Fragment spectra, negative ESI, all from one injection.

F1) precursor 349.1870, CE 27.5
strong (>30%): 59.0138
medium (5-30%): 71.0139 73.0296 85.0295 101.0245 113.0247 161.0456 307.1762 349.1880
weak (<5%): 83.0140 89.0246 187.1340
The ion is C16H29O8-. Class: Fatty Acyls.
Peak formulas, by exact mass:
59.0138: C2H3O2-
71.0139: C3H3O2-
73.0296: C3H5O2-
85.0295: C4H5O2-
101.0245: C4H5O3-
113.0247: C5H5O3-
161.0456: C6H9O5-
187.1340: C10H19O3-
307.1762: C14H27O7-
349.1880: C16H29O8- precursor

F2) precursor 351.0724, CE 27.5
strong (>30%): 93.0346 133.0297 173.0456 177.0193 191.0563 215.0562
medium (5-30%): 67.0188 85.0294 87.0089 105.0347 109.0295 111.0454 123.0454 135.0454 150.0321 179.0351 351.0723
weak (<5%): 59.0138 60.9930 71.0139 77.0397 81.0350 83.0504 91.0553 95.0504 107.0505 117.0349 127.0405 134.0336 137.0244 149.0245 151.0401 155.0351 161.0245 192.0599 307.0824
The ion is C16H15O9-.
Peak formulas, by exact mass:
67.0188: C4H3O-
85.0294: C4H5O2-
87.0089: C3H3O3-
93.0346: C6H5O-
95.0504: C6H7O-
105.0347: C7H5O-
107.0505: C7H7O-
109.0295: C6H5O2-
111.0454: C6H7O2-
123.0454: C7H7O2-
133.0297: C8H5O2-
135.0454: C8H7O2-
173.0456: C7H9O5-
177.0193: C9H5O4-
179.0351: C9H7O4-
215.0562: C9H11O6-
307.0824: C15H15O7-
351.0723: C16H15O9- precursor

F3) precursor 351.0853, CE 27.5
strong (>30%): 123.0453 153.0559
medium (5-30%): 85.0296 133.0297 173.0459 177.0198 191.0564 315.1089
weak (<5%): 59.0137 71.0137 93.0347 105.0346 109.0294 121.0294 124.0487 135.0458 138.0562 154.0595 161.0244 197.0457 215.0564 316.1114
Ion C14H20ClO8-, likely [M+Cl]- of C14H20O8; structure open.
Peak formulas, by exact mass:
59.0137: C2H3O2-
85.0296: C4H5O2-
93.0347: C6H5O-
123.0453: C7H7O2-
133.0297: C8H5O2-
153.0559: C8H9O3-
161.0244: C9H5O3-
173.0459: C7H9O5-
177.0198: C9H5O4-
191.0564: C7H11O6-
215.0564: C9H11O6-
315.1089: C14H19O8-
Structure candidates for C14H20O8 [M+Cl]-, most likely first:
2-Hydroxy-4-(2-hydroxyethyl)phenyl-beta-D-glucopyranoside, OCCc1ccc(OC2OC(CO)C(O)C(O)C2O)c(O)c1, p=0.19
Cimidahurinine, OCCc1ccc(O)c(OC2OC(CO)C(O)C(O)C2O)c1, p=0.06
Hydroxytyrosol 1-O-glucoside, OCC1OC(OCCc2ccc(O)c(O)c2)C(O)C(O)C1O, p=0.06
OCCc1ccc(OC2C(O)OC(CO)C(O)C2O)c(O)c1, p=0.03
Grevilloside G, OCCc1cc(O)cc(OC2OC(CO)C(O)C(O)C2O)c1, p=0.03
none of these, p=0.63

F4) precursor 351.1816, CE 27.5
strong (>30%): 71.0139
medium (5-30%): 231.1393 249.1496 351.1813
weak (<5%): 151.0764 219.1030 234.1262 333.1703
Ion C19H27O6-, likely [M-H]- of C19H28O6; structure open.
Peak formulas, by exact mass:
71.0139: C3H3O2-
231.1393: C15H19O2-
249.1496: C15H21O3-
351.1813: C19H27O6- precursor

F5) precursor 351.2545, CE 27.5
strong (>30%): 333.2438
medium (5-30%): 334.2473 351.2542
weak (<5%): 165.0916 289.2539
Ion C21H35O4-, likely [M-H]- of C21H36O4; structure open.
Peak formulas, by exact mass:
333.2438: C21H33O3-
351.2542: C21H35O4- precursor

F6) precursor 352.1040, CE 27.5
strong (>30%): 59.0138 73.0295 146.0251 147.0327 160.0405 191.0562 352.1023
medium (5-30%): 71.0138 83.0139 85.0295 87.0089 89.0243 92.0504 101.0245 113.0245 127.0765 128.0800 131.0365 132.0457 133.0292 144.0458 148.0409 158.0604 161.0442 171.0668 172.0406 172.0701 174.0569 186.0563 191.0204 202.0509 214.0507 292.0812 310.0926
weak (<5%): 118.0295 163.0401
The ion is C16H18NO8-.
Peak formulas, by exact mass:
59.0138: C2H3O2-
71.0138: C3H3O2-
73.0295: C3H5O2-
83.0139: C4H3O2-
85.0295: C4H5O2-
87.0089: C3H3O3-
89.0243: C3H5O3-
92.0504: C6H6N-
101.0245: C4H5O3-
113.0245: C5H5O3-
118.0295: C7H4NO-
127.0765: C7H11O2-
132.0457: C8H6NO-
133.0292: C8H5O2-
144.0458: C9H6NO-
147.0327: C8H5NO2-•
148.0409: C8H6NO2-
158.0604: C10H8NO-
160.0405: C9H6NO2-
163.0401: C9H7O3-
171.0668: C8H11O4-
172.0406: C10H6NO2-
174.0569: C10H8NO2-
186.0563: C11H8NO2-
191.0204: C6H7O7-
191.0562: C7H11O6-
202.0509: C11H8NO3-
214.0507: C12H8NO3-
352.1023: C16H18NO8- precursor

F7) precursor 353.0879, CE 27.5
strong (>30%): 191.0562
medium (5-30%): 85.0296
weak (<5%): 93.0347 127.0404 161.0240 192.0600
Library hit: Chlorogenic Acid; C16H18O9; [M-H]-; O=C(C=Cc1ccc(O)c(O)c1)OC1CC(O)(C(=O)O)CC(O)C1O. The spectrum does not separate it from 1-Caffeoylquinic acid (O=C(C=Cc1ccc(O)c(O)c1)OC1(C(=O)O)CC(O)C(O)C(O)C1).
Peak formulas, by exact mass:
85.0296: C4H5O2-
93.0347: C6H5O-
127.0404: C6H7O3-
161.0240: C9H5O3-
191.0562: C7H11O6-

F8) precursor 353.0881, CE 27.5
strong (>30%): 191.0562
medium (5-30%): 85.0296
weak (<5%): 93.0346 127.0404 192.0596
C16H18O9, seen as [M-H]-. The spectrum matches Chlorogenic Acid, O=C(C=Cc1ccc(O)c(O)c1)OC1CC(O)(C(=O)O)CC(O)C1O (MSI level 2). The spectrum does not separate it from 1-Caffeoylquinic acid (O=C(C=Cc1ccc(O)c(O)c1)OC1(C(=O)O)CC(O)C(O)C(O)C1). (Organooxygen compounds).
Peak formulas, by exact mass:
85.0296: C4H5O2-
93.0346: C6H5O-
127.0404: C6H7O3-
191.0562: C7H11O6-

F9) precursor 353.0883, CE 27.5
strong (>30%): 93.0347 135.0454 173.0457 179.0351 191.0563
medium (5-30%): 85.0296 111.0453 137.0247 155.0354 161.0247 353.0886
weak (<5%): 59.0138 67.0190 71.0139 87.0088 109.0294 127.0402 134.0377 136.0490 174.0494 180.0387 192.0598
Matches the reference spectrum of Cryptochlorogenic acid. Formula C16H18O9, ion [M-H]-, structure O(C(=O)C=Cc1ccc(O)c(O)c1)C1C(O)CC(O)(C(=O)O)CC1O.
Peak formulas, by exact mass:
59.0138: C2H3O2- acetate or sugar cross-ring ion
67.0190: C4H3O-
71.0139: C3H3O2-
85.0296: C4H5O2-
87.0088: C3H3O3-
93.0347: C6H5O-
109.0294: C6H5O2- (*c1ccc(O)c(O)c1)
111.0453: C6H7O2-
127.0402: C6H7O3-
135.0454: C8H7O2- (*C=Cc1ccc(O)c(O)c1)
137.0247: C7H5O3-
155.0354: C7H7O4-
161.0247: C9H5O3- (*C(=O)C=Cc1ccc(O)c(O)c1)
173.0457: C7H9O5- (*C1C(O)CC(O)(C(=O)O)CC1O)
179.0351: C9H7O4- caffeate
191.0563: C7H11O6- quinate
353.0886: C16H17O9- precursor

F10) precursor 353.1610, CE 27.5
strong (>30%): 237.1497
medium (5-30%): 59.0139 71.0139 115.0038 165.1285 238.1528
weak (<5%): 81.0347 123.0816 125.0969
Ion C18H25O7-, likely [M-H]- of C18H26O7; structure open.
Peak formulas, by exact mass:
59.0139: C2H3O2-
71.0139: C3H3O2-
115.0038: C4H3O4-
165.1285: C11H17O-
237.1497: C14H21O3-

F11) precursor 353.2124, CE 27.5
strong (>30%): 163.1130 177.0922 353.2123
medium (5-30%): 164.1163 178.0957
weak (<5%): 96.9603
Ion C23H29O3-, likely [M-H]- of C23H30O3; structure open. Class: Benzene and substituted derivatives.
Peak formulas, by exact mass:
163.1130: C11H15O-
177.0922: C11H13O2-
353.2123: C23H29O3- precursor
Structure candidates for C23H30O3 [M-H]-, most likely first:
Cc1cc(Cc2cc(C)cc(C(C)(C)C=O)c2O)c(O)c(C(C)(C)C)c1 (in silico), p=0.10
Cc1cc(C(C)(C)C)cc(Cc2cc(C(C)(C)C)cc(C=O)c2O)c1O, p=0.09
Cc1cc(Cc2cc(C=O)cc(C(C)(C)C)c2O)c(O)c(C(C)(C)C)c1 (in silico), p=0.04
bis(3-tert-butyl-2-hydroxy-5-methylphenyl)methanone, Cc1cc(C(=O)c2cc(C)cc(C(C)(C)C)c2O)c(O)c(C(C)(C)C)c1, p=0.03
none of these, p=0.74

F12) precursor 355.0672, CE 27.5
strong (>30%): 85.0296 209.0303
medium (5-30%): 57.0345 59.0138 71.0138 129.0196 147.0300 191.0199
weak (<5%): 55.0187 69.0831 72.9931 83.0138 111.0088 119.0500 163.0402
[M-H]- of C15H16O10. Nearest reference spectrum Coumaroyl + C6H9O8, O=C(C=Cc1ccc(O)cc1)OC(C(=O)O)C(O)C(O)C(O)C(=O)O; the fit is partial, so an isomer is as likely. Belongs to Organooxygen compounds.
Peak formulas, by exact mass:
59.0138: C2H3O2-
71.0138: C3H3O2-
85.0296: C4H5O2-
111.0088: C5H3O3-
147.0300: C5H7O5-
163.0402: C9H7O3-
191.0199: C6H7O7-
209.0303: C6H9O8-

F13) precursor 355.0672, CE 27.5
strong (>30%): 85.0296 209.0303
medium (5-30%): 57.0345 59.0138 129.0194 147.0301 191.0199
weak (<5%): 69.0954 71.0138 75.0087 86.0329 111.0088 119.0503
Level 3: C15H16O10 | [M-H]- | Coumaroyl + C6H9O8 or isomer | O=C(C=Cc1ccc(O)cc1)OC(C(=O)O)C(O)C(O)C(O)C(=O)O. Class: Organooxygen compounds.
Peak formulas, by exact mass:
59.0138: C2H3O2-
71.0138: C3H3O2-
75.0087: C2H3O3-
85.0296: C4H5O2-
111.0088: C5H3O3-
147.0301: C5H7O5-
191.0199: C6H7O7-
209.0303: C6H9O8-

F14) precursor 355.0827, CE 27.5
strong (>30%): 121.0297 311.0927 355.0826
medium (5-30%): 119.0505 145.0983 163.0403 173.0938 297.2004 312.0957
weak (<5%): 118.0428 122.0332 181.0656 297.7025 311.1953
Ion C19H15O7-, likely [M-H]- of C19H16O7; structure open.
Peak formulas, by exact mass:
119.0505: C8H7O-
121.0297: C7H5O2-
163.0403: C9H7O3-
311.0927: C18H15O5-
355.0826: C19H15O7- precursor
Structure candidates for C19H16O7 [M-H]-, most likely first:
4-[2-(4-acetylbenzoyl)oxyethoxycarbonyl]benzoic acid, CC(=O)c1ccc(C(=O)OCCOC(=O)c2ccc(C(=O)O)cc2)cc1, p=0.28
none of these, p=0.72

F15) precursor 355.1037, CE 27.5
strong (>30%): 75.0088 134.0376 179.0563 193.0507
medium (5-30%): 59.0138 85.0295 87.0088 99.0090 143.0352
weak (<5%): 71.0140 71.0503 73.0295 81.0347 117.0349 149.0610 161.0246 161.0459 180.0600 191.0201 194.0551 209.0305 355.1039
Ion C16H19O9-, likely [M-H]- of C16H20O9; structure open.
Peak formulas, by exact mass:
59.0138: C2H3O2-
71.0140: C3H3O2-
75.0088: C2H3O3-
85.0295: C4H5O2-
87.0088: C3H3O3-
99.0090: C4H3O3-
134.0376: C8H6O2-•
143.0352: C6H7O4-
161.0459: C6H9O5-
179.0563: C6H11O6-
193.0507: C10H9O4-
355.1039: C16H19O9- precursor

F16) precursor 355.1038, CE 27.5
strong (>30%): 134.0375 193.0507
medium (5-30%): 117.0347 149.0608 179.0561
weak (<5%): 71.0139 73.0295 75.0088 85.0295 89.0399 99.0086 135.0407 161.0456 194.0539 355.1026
Feruloyl Hexoside, COc1cc(C=CC(=O)OC2OC(CO)C(O)C(O)C2O)ccc1O or a close isomer (C16H20O9, [M-H]-). Class: Cinnamic acids and derivatives.
Peak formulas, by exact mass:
117.0347: C8H5O-
134.0375: C8H6O2-•
149.0608: C9H9O2-
179.0561: C6H11O6-
193.0507: C10H9O4-
355.1026: C16H19O9- precursor
Structure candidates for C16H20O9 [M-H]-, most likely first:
Feruloyl Hexoside, COc1cc(C=CC(=O)OC2OC(CO)C(O)C(O)C2O)ccc1O, p=0.40
none of these, p=0.60

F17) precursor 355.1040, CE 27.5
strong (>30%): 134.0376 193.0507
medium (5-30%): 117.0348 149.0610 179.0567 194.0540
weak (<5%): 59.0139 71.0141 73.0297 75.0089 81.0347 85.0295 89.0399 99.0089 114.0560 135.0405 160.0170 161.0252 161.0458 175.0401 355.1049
Feruloyl Hexoside, COc1cc(C=CC(=O)OC2OC(CO)C(O)C(O)C2O)ccc1O or a close isomer (C16H20O9, [M-H]-). Class: Cinnamic acids and derivatives.
Peak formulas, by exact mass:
117.0348: C8H5O-
134.0376: C8H6O2-•
149.0610: C9H9O2-
175.0401: C10H7O3-
179.0567: C6H11O6-
193.0507: C10H9O4-
355.1049: C16H19O9- precursor
Structure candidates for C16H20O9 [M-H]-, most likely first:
Feruloyl Hexoside, COc1cc(C=CC(=O)OC2OC(CO)C(O)C(O)C2O)ccc1O, p=0.40
none of these, p=0.60

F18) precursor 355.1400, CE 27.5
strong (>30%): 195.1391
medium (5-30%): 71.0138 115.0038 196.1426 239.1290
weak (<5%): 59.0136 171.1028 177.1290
Ion C17H23O8-, likely [M-H]- of C17H24O8; structure open.
Peak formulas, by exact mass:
71.0138: C3H3O2-
115.0038: C4H3O4-
195.1391: C12H19O2-
239.1290: C13H19O4-

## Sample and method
Organism listed for the study: Leonurus japonicus
Instrument: Q Exactive
Data set: Reference metabolome of Leonurus japonicus, several tissues, redundant spectra removed
